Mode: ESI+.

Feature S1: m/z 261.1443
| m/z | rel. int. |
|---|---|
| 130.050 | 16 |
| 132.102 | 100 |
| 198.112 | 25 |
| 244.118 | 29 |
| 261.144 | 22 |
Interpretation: Composition C11H21N2O5+; not identified further. Likely class: Carboxylic acids and derivatives. (p = 1.00). Retention 77 s.
Fragment ions: 130.050 = C5H8NO3+; 132.102 = C6H14NO2+; 198.112 = C10H16NO3+; 244.118 = C11H18NO5+; 261.144 = C11H21N2O5+ precursor

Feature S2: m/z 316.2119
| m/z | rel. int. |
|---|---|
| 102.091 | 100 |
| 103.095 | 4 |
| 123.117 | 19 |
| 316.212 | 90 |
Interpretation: C16H30NO5+; most likely C16H29NO5 as [M+H]+. No structure assigned. (p = 0.91). Retention 111 s.
Structure candidates for C16H29NO5 [M+H]+, most likely first: COC(=O)CCC(=O)OCCN1C(C)(C)CC(O)CC1(C)C: 11%; CC1(C)CC(OC(=O)CCCC(=O)O)CC(C)(C)N1CCO (in silico): 3%; COC(=O)CCC(=O)OC1CC(C)(C)N(CCO)C(C)(C)C1 (in silico): 3%; something else: 83%
Fragment ions: 102.091 = C5H12NO+; 123.117 = C9H15+; 316.212 = C16H30NO5+ precursor

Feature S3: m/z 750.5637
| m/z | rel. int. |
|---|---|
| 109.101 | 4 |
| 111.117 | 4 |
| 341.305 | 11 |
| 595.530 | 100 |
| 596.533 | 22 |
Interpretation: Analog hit: PC 30:0 | [M+H]+ | delta +44.0262 | +C2H4O. (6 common, 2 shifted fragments) Likely C40H80NO9P, observed as [M+H]+. Treat the relationship as a lead only. Retention 430 s.
Fragment ions: 109.101 = C8H13+; 111.117 = C8H15+; 595.530 = C37H71O5+

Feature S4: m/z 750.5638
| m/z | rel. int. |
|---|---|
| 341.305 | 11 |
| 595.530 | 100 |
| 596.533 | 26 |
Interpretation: Level 3: related to PC 30:0, with +C2H4O (+44.0262 Da). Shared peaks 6, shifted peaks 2. That gives C40H80NO9P ([M+H]+). The formula is firmer than the structure. Retention 441 s.
Fragment ions: 595.530 = C37H71O5+

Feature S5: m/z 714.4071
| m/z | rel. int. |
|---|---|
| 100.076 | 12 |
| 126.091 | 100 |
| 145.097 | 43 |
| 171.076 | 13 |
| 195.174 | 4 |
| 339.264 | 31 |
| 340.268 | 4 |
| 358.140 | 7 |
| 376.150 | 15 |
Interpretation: Composition C37H56N5O9+; not identified further. Likely class: Carboxylic acids and derivatives. (p = 0.93). Retention 447 s.
Fragment ions: 100.076 = C5H10NO+; 126.091 = C7H12NO+; 145.097 = C6H13N2O2+; 171.076 = C7H11N2O3+; 195.174 = C13H23O+; 339.264 = C19H35N2O3+; 358.140 = C18H20N3O5+; 376.150 = C18H22N3O6+

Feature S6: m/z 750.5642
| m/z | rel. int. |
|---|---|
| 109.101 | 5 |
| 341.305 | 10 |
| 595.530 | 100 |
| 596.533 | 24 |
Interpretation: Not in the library, but it fragments like PC 30:0 offset by +44.0262 = +C2H4O. (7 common, 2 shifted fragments) Ion C40H81NO9P+, neutral C40H80NO9P. The formula is firmer than the structure. Retention 451 s.
Fragment ions: 109.101 = C8H13+; 595.530 = C37H71O5+

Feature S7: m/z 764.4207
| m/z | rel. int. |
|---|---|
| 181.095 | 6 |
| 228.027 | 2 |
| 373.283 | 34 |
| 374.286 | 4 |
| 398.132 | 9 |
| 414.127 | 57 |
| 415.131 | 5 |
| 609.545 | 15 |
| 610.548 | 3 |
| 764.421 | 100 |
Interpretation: C39H59N5NaO9+; most likely C39H59N5O9 as [M+Na]+. No structure assigned. (p = 0.94). Retention 476 s.
Structure candidates for C39H59N5O9 [M+Na]+, most likely first: Nocardimicin C, CCCCCCCCCCCC(OC(=O)C(CCCCN(O)C(C)=O)NC(=O)c1coc(-c2ccccc2O)n1)C(C)C(=O)NC1CCCCNC1=O: 45%; something else: 55%
Fragment ions: 181.095 = C7H14N2NaO2+; 228.027 = C10H7NNaO4+; 764.421 = C39H59N5NaO9+ precursor

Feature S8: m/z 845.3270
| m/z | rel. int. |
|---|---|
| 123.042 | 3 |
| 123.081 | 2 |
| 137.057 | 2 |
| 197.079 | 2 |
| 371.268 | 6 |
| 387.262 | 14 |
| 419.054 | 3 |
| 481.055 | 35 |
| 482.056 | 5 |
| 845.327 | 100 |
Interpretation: Not annotated. Retention 477 s.

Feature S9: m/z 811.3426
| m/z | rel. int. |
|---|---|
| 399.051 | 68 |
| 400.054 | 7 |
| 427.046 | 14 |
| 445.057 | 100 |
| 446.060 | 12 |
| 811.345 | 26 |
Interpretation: Unknown. Retention 489 s.

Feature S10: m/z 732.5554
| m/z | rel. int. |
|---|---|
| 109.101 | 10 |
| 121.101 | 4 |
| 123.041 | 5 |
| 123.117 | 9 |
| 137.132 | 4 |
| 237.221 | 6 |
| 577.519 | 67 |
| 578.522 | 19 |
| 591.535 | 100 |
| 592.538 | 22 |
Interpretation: [M+H]+ of PE 35:1, C40H78NO8P (rule-based lipid annotation). Retention 499 s.
Fragment ions: 109.101 = C8H13+; 121.101 = C9H13+; 123.117 = C9H15+; 137.132 = C10H17+; 237.221 = C16H29O+; 577.519 = C37H69O4+; 591.535 = C38H71O4+

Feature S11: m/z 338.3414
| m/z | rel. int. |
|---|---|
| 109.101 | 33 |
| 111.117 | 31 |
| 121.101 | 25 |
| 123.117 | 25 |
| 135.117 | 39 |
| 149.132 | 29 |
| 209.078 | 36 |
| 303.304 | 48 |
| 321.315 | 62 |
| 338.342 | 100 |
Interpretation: Level 3: C22H43NO | [M+H]+ | FA 22:1 amide or isomer. The chain is known only by its carbons and double bonds. Retention 501 s.
Fragment ions: 109.101 = C8H13+; 111.117 = C8H15+; 121.101 = C9H13+; 123.117 = C9H15+; 135.117 = C10H15+; 149.132 = C11H17+; 303.304 = C22H39+; 321.315 = C22H41O+; 338.342 = C22H44NO+ precursor

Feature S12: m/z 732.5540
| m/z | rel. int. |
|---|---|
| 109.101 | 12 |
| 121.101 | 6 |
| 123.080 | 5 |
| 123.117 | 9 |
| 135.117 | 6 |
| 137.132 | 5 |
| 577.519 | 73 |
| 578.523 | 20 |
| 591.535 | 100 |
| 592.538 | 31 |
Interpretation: [M+H]+ of PE 35:1, C40H78NO8P (rule-based lipid annotation). Retention 507 s.
Fragment ions: 109.101 = C8H13+; 121.101 = C9H13+; 123.080 = C8H11O+; 123.117 = C9H15+; 135.117 = C10H15+; 137.132 = C10H17+; 577.519 = C37H69O4+; 591.535 = C38H71O4+

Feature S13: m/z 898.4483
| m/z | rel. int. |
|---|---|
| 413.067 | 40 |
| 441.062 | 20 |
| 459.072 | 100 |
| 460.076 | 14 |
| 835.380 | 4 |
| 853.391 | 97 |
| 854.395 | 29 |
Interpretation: Not annotated. Retention 507 s.

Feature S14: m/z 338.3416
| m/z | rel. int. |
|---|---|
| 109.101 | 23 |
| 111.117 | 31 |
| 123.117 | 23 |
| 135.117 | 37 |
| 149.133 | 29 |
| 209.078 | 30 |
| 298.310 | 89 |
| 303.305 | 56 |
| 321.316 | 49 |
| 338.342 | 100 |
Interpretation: Composition C22H44NO+; not identified further. (p = 1.00). Retention 511 s.
Fragment ions: 109.101 = C8H13+; 111.117 = C8H15+; 123.117 = C9H15+; 135.117 = C10H15+; 149.133 = C11H17+; 298.310 = C19H40NO+; 303.305 = C22H39+; 321.316 = C22H41O+; 338.342 = C22H44NO+ precursor

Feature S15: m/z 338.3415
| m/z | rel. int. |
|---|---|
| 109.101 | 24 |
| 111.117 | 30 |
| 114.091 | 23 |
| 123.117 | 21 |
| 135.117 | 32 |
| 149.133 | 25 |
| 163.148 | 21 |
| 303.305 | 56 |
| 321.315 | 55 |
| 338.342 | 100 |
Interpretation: [M+H]+ of C22H43NO. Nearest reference: FA 22:1 amide; the fit is partial. The chain is known only by its carbons and double bonds. Compound class: fatty acid amide. Retention 531 s.
Fragment ions: 109.101 = C8H13+; 111.117 = C8H15+; 114.091 = C6H12NO+; 123.117 = C9H15+; 135.117 = C10H15+; 149.133 = C11H17+; 163.148 = C12H19+; 303.305 = C22H39+; 321.315 = C22H41O+; 338.342 = C22H44NO+ precursor

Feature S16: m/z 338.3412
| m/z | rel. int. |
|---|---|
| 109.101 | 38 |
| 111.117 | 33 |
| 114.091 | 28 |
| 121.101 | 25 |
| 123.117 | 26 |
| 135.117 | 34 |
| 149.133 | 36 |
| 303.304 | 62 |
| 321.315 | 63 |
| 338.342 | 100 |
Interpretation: [M+H]+ of C22H43NO. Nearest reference: FA 22:1 amide; the fit is partial. Retention 536 s.
Fragment ions: 109.101 = C8H13+; 111.117 = C8H15+; 114.091 = C6H12NO+; 121.101 = C9H13+; 123.117 = C9H15+; 135.117 = C10H15+; 149.133 = C11H17+; 303.304 = C22H39+; 321.315 = C22H41O+; 338.342 = C22H44NO+ precursor

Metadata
Species: Streptomyces sp.
MS platform: Q Exactive
Preparation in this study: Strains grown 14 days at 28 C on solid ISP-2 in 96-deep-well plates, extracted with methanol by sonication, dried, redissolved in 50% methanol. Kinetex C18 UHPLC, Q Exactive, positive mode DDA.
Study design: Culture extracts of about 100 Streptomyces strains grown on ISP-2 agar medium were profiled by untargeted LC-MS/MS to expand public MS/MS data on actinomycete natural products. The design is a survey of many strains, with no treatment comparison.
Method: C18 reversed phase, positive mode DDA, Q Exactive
Extract: methanol
Time: 14 days
Material: culture extract
Medium: ISP-2 agar
Title: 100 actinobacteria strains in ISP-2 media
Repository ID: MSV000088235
